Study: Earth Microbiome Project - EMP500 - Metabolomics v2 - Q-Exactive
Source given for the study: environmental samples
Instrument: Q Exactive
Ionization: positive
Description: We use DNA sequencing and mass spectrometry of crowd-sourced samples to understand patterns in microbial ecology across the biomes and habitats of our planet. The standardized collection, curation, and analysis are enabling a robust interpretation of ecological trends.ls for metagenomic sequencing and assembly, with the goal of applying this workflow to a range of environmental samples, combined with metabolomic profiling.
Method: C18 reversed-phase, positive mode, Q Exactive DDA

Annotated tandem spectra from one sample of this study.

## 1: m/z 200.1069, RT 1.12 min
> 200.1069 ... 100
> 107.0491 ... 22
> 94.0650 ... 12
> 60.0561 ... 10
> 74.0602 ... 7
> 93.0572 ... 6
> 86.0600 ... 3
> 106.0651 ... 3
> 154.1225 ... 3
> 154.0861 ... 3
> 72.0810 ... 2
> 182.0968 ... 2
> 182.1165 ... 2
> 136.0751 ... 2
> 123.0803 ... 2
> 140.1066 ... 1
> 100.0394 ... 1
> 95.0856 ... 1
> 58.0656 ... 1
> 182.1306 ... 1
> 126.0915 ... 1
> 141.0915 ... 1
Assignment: Fragments: 107.0491 C7H7O+, 94.0650 C6H8N+, 74.0602 C3H8NO+. C13H14NO+; most likely C13H13NO as [M+H]+. No structure assigned.
Candidates for C13H13NO [M+H]+, with the chance of each: 4-(2-pyridin-2-ylethyl)phenol, Oc1ccc(CCc2ccccn2)cc1 0.18; not listed 0.82

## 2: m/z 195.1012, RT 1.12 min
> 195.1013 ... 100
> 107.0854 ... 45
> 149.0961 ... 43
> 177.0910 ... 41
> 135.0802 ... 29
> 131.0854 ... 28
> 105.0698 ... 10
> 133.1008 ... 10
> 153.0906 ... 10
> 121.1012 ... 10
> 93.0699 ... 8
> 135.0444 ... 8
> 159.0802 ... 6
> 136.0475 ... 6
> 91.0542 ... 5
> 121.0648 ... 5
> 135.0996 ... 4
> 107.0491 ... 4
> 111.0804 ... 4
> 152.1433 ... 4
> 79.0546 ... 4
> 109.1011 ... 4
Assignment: Assigned ions: 177.0910 C11H13O2+, 149.0961 C10H13O+, 135.0802 C9H11O+, 131.0854 C10H11+, 107.0854 C8H11+, 105.0698 C8H9+. C11H15O3+; most likely C11H14O3 as [M+H]+. No structure assigned.
Candidates for C11H14O3 [M+H]+, with the chance of each: Galiellalactone, CC1C=C2C(=O)OC3CCC(C1)C23O 0.19; Dehydrololiolide, (R)-, CC1(C)CC(=O)CC2(C)OC(=O)C=C12 0.06; 4a,5-dimethyl-4,5,6,7-tetrahydroisochromene-1,3-dione, CC1CCC=C2C(=O)OC(=O)CC21C 0.04; 8-methyl-2-oxatricyclo[6.3.0.01,5]undecane-3,9-dione, CC12CCC3CC(=O)OC31CCC2=O 0.03; not listed 0.68

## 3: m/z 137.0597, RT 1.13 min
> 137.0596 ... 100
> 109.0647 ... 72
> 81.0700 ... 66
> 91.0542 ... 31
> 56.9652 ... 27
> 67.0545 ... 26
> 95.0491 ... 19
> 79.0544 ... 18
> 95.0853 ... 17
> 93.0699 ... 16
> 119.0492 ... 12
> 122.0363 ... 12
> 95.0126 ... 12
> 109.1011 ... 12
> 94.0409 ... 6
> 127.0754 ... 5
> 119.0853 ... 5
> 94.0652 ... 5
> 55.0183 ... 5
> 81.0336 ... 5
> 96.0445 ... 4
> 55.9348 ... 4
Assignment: Composition C8H9O2+; not identified further.

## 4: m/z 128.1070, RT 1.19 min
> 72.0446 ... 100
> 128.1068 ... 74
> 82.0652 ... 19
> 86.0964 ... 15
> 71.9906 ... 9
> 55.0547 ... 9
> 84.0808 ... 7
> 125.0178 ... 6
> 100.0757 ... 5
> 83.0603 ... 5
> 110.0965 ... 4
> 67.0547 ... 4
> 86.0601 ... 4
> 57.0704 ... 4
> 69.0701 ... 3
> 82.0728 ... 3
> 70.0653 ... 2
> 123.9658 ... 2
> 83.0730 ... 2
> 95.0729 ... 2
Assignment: Peaks explained: 100.0757 C5H10NO+, 86.0964 C5H12N+, 84.0808 C5H10N+, 82.0652 C5H8N+, 72.0446 C3H6NO+, 55.0547 C4H7+. Composition C7H14NO+; not identified further.

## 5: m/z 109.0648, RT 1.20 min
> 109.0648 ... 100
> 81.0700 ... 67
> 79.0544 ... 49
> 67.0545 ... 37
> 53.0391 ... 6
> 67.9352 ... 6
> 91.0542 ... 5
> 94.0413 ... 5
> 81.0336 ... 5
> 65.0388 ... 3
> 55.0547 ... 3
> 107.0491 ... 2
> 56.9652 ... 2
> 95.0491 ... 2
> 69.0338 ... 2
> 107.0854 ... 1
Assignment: Fragments: 81.0700 C6H9+, 79.0544 C6H7+. Composition C7H9O+; not identified further.
